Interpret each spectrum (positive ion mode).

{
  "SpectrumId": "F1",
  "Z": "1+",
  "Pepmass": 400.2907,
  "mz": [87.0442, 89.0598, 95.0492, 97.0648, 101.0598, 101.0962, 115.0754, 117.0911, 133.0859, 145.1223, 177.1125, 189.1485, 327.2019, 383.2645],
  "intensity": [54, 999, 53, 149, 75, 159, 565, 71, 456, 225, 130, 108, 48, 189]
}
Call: C18H42NO8+; most likely C18H38O8 as [M+NH4]+. No structure assigned. Likely class: Organooxygen compounds. Estimated probability 0.96. Retention 6.2 min.
Fragment ions: 87.0442 = C4H7O2+; 89.0598 = C4H9O2+; 95.0492 = C6H7O+; 97.0648 = C6H9O+; 101.0598 = C5H9O2+; 101.0962 = C6H13O+; 115.0754 = C6H11O2+; 117.0911 = C6H13O2+; 133.0859 = C6H13O3+; 145.1223 = C8H17O2+; 177.1125 = C8H17O4+; 189.1485 = C10H21O3+; 327.2019 = C14H31O8+; 383.2645 = C18H39O8+
Possible structures for C18H38O8 [M+NH4]+ (probability): CCCCOCCOCCOCCOCCOCCOCCOCCO (0.37); CC(C)COCCOCCOCCOCCOCCOCCOCCO (0.04); something else (0.59)

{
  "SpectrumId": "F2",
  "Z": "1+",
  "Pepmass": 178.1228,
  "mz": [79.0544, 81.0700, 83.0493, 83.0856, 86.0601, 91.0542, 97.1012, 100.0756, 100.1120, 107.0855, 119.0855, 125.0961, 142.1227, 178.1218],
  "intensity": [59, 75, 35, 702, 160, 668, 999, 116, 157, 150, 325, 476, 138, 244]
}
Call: Best ion formula, uncertain: C11H16NO+. Estimated probability 0.88. Retention 6.6 min.
Fragment ions: 79.0544 = C6H7+; 81.0700 = C6H9+; 83.0856 = C6H11+; 86.0601 = C4H8NO+; 91.0542 = C7H7+; 97.1012 = C7H13+; 100.0756 = C5H10NO+; 107.0855 = C8H11+; 119.0855 = C9H11+; 125.0961 = C8H13O+; 178.1218 = C11H16NO+ (precursor)

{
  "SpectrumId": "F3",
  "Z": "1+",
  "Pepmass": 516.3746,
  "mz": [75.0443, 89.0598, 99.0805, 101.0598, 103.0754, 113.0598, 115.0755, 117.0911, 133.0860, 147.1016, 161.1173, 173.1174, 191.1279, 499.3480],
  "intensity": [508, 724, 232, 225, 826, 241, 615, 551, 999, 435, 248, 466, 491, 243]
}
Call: C24H54NO10+; most likely C24H50O10 as [M+NH4]+. No structure assigned. Likely class: Organooxygen compounds. Estimated probability 0.96. Retention 6.5 min.
Fragment ions: 75.0443 = C3H7O2+; 89.0598 = C4H9O2+; 99.0805 = C6H11O+; 101.0598 = C5H9O2+; 103.0754 = C5H11O2+; 113.0598 = C6H9O2+; 115.0755 = C6H11O2+; 117.0911 = C6H13O2+; 133.0860 = C6H13O3+; 147.1016 = C7H15O3+; 161.1173 = C8H17O3+; 173.1174 = C9H17O3+; 191.1279 = C9H19O4+; 499.3480 = C24H51O10+

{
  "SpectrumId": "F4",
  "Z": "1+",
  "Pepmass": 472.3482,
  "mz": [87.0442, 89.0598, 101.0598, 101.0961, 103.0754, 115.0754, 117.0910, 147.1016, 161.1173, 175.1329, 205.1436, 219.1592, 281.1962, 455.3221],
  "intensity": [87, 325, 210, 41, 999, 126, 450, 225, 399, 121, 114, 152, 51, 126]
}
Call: C22H50NO9+; most likely C22H46O9 as [M+NH4]+. No structure assigned. Estimated probability 0.94. Retention 6.4 min.
Fragment ions: 87.0442 = C4H7O2+; 89.0598 = C4H9O2+; 101.0598 = C5H9O2+; 101.0961 = C6H13O+; 103.0754 = C5H11O2+; 115.0754 = C6H11O2+; 117.0910 = C6H13O2+; 147.1016 = C7H15O3+; 161.1173 = C8H17O3+; 175.1329 = C9H19O3+; 205.1436 = C10H21O4+; 219.1592 = C11H23O4+; 281.1962 = C13H29O6+; 455.3221 = C22H47O9+

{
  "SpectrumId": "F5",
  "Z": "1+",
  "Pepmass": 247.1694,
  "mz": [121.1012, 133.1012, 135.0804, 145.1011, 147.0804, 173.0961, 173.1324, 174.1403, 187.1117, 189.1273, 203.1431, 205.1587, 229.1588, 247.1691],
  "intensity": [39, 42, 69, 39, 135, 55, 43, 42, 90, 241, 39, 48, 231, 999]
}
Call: The ion is C16H23O2+. Estimated probability 1.00. Retention 6.4 min.
Fragment ions: 121.1012 = C9H13+; 133.1012 = C10H13+; 135.0804 = C9H11O+; 145.1011 = C11H13+; 147.0804 = C10H11O+; 173.0961 = C12H13O+; 173.1324 = C13H17+; 174.1403 = C13H18+•; 187.1117 = C13H15O+; 189.1273 = C13H17O+; 203.1431 = C14H19O+; 205.1587 = C14H21O+; 229.1588 = C16H21O+; 247.1691 = C16H23O2+ (precursor)

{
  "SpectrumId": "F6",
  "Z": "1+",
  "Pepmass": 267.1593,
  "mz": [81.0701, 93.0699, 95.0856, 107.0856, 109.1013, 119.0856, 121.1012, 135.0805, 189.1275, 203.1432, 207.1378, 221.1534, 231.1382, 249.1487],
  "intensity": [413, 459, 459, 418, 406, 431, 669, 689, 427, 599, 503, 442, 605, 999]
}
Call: No annotation. Retention 6.6 min.

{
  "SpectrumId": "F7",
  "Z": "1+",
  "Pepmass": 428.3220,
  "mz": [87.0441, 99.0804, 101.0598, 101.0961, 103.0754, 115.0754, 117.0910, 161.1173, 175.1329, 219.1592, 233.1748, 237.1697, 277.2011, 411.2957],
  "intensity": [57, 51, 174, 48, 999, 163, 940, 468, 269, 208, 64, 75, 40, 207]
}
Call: C20H46NO8+; most likely C20H42O8 as [M+NH4]+. No structure assigned. Likely class: Glycerolipids. Estimated probability 0.98. Retention 6.3 min.
Fragment ions: 87.0441 = C4H7O2+; 99.0804 = C6H11O+; 101.0598 = C5H9O2+; 101.0961 = C6H13O+; 103.0754 = C5H11O2+; 115.0754 = C6H11O2+; 117.0910 = C6H13O2+; 161.1173 = C8H17O3+; 175.1329 = C9H19O3+; 219.1592 = C11H23O4+; 233.1748 = C12H25O4+; 237.1697 = C11H25O5+; 411.2957 = C20H43O8+

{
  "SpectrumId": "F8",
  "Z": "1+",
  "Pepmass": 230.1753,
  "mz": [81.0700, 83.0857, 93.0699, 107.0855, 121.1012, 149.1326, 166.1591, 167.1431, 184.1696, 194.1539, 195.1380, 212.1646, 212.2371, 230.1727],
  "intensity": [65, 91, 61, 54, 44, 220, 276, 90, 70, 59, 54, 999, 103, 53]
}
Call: C12H24NO3+; most likely C12H23NO3 as [M+H]+. No structure assigned. Likely class: Fatty Acyls. Estimated probability 0.98. Retention 6.6 min.
Fragment ions: 81.0700 = C6H9+; 83.0857 = C6H11+; 93.0699 = C7H9+; 107.0855 = C8H11+; 121.1012 = C9H13+; 149.1326 = C11H17+; 166.1591 = C11H20N+; 167.1431 = C11H19O+; 184.1696 = C11H22NO+; 194.1539 = C12H20NO+; 195.1380 = C12H19O2+; 212.1646 = C12H22NO2+; 230.1727 = C12H24NO3+ (precursor)
Possible structures for C12H23NO3 [M+H]+ (probability): 12-amino-12-oxododecanoic acid, NC(=O)CCCCCCCCCCC(=O)O (in silico) (0.21); something else (0.79)

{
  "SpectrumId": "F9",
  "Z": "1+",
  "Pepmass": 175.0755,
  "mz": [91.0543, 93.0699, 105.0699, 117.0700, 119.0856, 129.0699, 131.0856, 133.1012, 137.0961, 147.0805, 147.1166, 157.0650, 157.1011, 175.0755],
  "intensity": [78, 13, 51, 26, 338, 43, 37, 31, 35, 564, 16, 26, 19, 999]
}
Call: The ion is C11H11O2+. Estimated probability 1.00. Retention 6.5 min.
Fragment ions: 91.0543 = C7H7+; 105.0699 = C8H9+; 117.0700 = C9H9+; 119.0856 = C9H11+; 129.0699 = C10H9+; 131.0856 = C10H11+; 147.0805 = C10H11O+; 157.0650 = C11H9O+; 175.0755 = C11H11O2+ (precursor)

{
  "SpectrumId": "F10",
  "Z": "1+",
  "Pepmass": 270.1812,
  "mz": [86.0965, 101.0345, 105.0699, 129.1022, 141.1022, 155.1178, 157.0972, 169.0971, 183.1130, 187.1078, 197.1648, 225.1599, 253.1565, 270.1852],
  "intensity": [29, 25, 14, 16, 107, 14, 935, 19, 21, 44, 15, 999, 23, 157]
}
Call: C13H24N3O3+; most likely C13H23N3O3 as [M+H]+. No structure assigned. Estimated probability 0.88. Retention 6.6 min.
Fragment ions: 141.1022 = C7H13N2O+; 157.0972 = C7H13N2O2+; 187.1078 = C8H15N2O3+; 225.1599 = C12H21N2O2+

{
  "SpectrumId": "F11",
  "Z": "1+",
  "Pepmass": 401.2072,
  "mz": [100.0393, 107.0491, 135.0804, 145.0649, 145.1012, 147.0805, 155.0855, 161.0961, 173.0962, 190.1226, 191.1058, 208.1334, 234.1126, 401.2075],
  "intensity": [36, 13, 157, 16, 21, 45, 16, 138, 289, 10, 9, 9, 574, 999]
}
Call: C22H29N2O5+; most likely C22H28N2O5 as [M+H]+. No structure assigned. Estimated probability 0.88. Retention 6.3 min.
Fragment ions: 100.0393 = C4H6NO2+; 135.0804 = C9H11O+; 147.0805 = C10H11O+; 161.0961 = C11H13O+; 173.0962 = C12H13O+; 234.1126 = C13H16NO3+; 401.2075 = C22H29N2O5+ (precursor)
Possible structures for C22H28N2O5 [M+H]+ (probability): CC(Cc1ccc(OCC2CNC(=O)O2)cc1)NCC(O)COc1ccccc1 (in silico) (0.20); something else (0.80)

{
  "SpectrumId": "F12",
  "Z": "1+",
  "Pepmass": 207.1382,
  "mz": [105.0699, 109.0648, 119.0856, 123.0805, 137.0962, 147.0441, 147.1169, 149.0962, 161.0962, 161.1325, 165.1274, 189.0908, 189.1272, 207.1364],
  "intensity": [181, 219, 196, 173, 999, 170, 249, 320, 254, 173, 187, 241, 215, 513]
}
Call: Not annotated. Retention 6.5 min.

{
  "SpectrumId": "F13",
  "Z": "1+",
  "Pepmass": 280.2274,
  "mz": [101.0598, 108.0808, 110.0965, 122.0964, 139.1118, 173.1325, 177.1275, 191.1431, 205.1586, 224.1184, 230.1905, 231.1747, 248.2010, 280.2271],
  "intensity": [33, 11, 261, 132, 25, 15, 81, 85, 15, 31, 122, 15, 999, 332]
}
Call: C17H30NO2+; most likely C17H29NO2 as [M+H]+. No structure assigned. Estimated probability 0.75. Retention 6.4 min.
Fragment ions: 110.0965 = C7H12N+; 122.0964 = C8H12N+; 177.1275 = C12H17O+; 191.1431 = C13H19O+; 230.1905 = C16H24N+; 248.2010 = C16H26NO+; 280.2271 = C17H30NO2+ (precursor)

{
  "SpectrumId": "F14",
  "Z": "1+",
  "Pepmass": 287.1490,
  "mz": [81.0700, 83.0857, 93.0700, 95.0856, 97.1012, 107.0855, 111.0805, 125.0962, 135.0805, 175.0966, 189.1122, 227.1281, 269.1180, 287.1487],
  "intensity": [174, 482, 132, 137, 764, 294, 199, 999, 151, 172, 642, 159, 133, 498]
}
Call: The ion is C14H23O6+. Estimated probability 0.99. Retention 6.3 min.
Fragment ions: 81.0700 = C6H9+; 83.0857 = C6H11+; 93.0700 = C7H9+; 95.0856 = C7H11+; 97.1012 = C7H13+; 107.0855 = C8H11+; 111.0805 = C7H11O+; 125.0962 = C8H13O+; 135.0805 = C9H11O+; 175.0966 = C8H15O4+; 189.1122 = C9H17O4+; 227.1281 = C12H19O4+; 287.1487 = C14H23O6+ (precursor)

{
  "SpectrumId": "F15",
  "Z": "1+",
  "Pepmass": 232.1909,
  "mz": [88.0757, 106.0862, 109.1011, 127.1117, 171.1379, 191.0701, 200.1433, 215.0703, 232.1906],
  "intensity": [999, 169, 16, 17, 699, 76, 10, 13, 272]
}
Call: C12H26NO3+; most likely C12H25NO3 as [M+H]+. No structure assigned. Likely class: Fatty Acyls. Estimated probability 1.00. Retention 6.2 min.
Fragment ions: 88.0757 = C4H10NO+; 106.0862 = C4H12NO2+; 171.1379 = C10H19O2+; 232.1906 = C12H26NO3+ (precursor)
Possible structures for C12H25NO3 [M+H]+ (probability): N,N-bis(2-hydroxyethyl)octanamide, CCCCCCCC(=O)N(CCO)CCO (0.41); 2-(2-hydroxyethylamino)ethyl octanoate, CCCCCCCC(=O)OCCNCCO (0.20); something else (0.39)

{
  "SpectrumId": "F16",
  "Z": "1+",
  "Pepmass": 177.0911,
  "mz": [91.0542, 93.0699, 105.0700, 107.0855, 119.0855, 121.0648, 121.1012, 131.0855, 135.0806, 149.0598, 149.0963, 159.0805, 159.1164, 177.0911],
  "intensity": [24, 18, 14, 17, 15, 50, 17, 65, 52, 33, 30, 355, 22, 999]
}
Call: The ion is C11H13O2+. Estimated probability 1.00. Retention 6.5 min.
Fragment ions: 91.0542 = C7H7+; 93.0699 = C7H9+; 107.0855 = C8H11+; 119.0855 = C9H11+; 121.0648 = C8H9O+; 121.1012 = C9H13+; 131.0855 = C10H11+; 135.0806 = C9H11O+; 149.0598 = C9H9O2+; 149.0963 = C10H13O+; 159.0805 = C11H11O+; 177.0911 = C11H13O2+ (precursor)

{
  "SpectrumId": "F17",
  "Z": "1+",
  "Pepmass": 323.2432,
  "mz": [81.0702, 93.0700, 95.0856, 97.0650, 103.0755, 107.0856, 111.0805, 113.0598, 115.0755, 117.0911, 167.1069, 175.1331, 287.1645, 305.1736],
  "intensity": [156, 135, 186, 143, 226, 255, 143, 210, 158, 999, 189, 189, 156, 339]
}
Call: The ion is C16H35O6+. This ion alone may not settle the call. Estimated probability 0.96. Retention 6.5 min.
Fragment ions: 81.0702 = C6H9+; 93.0700 = C7H9+; 95.0856 = C7H11+; 97.0650 = C6H9O+; 103.0755 = C5H11O2+; 107.0856 = C8H11+; 111.0805 = C7H11O+; 113.0598 = C6H9O2+; 115.0755 = C6H11O2+; 117.0911 = C6H13O2+; 167.1069 = C10H15O2+; 175.1331 = C9H19O3+

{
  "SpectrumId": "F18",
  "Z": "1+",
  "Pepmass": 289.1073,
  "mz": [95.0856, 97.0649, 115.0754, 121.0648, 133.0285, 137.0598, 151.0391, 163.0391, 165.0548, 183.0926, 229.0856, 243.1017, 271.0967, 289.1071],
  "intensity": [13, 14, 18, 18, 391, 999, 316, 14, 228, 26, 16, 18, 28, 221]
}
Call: C16H17O5+; most likely C16H16O5 as [M+H]+. No structure assigned. Likely class: Stilbenes. Estimated probability 0.99. Retention 6.4 min.
Fragment ions: 133.0285 = C8H5O2+; 137.0598 = C8H9O2+; 151.0391 = C8H7O3+; 165.0548 = C9H9O3+; 289.1071 = C16H17O5+ (precursor)
Possible structures for C16H16O5 [M+H]+ (probability): 1,2-bis(4-hydroxy-3-methoxyphenyl)ethanone, COc1cc(CC(=O)c2ccc(O)c(OC)c2)ccc1O (0.23); COc1ccc(C(=O)Cc2ccc(O)c(OC)c2)c(O)c1 (0.03); something else (0.74)

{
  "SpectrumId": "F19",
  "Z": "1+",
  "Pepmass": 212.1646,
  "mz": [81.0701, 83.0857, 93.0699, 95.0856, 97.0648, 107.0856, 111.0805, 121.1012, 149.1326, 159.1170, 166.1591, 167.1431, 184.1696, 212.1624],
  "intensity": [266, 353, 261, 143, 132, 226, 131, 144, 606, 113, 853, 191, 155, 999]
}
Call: Unassigned. Retention 6.6 min.

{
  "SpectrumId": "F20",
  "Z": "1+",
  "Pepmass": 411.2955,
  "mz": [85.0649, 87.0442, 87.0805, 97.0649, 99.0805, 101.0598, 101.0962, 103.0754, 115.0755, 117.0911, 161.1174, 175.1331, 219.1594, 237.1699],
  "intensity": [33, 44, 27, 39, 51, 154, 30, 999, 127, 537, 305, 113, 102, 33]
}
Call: C20H43O8+; most likely C20H42O8 as [M+H]+. No structure assigned. Estimated probability 0.96. Retention 6.3 min.
Fragment ions: 87.0442 = C4H7O2+; 99.0805 = C6H11O+; 101.0598 = C5H9O2+; 103.0754 = C5H11O2+; 115.0755 = C6H11O2+; 117.0911 = C6H13O2+; 161.1174 = C8H17O3+; 175.1331 = C9H19O3+; 219.1594 = C11H23O4+
Possible structures for C20H42O8 [M+H]+ (probability): CC(O)COC(C)COC(C)COC(C)COC(C)COC(C)COCCO (in silico) (0.06); CC(CO)OCC(C)OCC(C)OCC(C)OCC(C)OCC(C)OCCO (in silico) (0.05); CCOCC(O)COC(C)COC(C)COC(C)COC(C)COC(C)CO (0.03); something else (0.86)

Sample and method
Source given for the study: environmental samples
Mass spectrometer: Q Exactive
This injection: material: aerosol filter extract
Project: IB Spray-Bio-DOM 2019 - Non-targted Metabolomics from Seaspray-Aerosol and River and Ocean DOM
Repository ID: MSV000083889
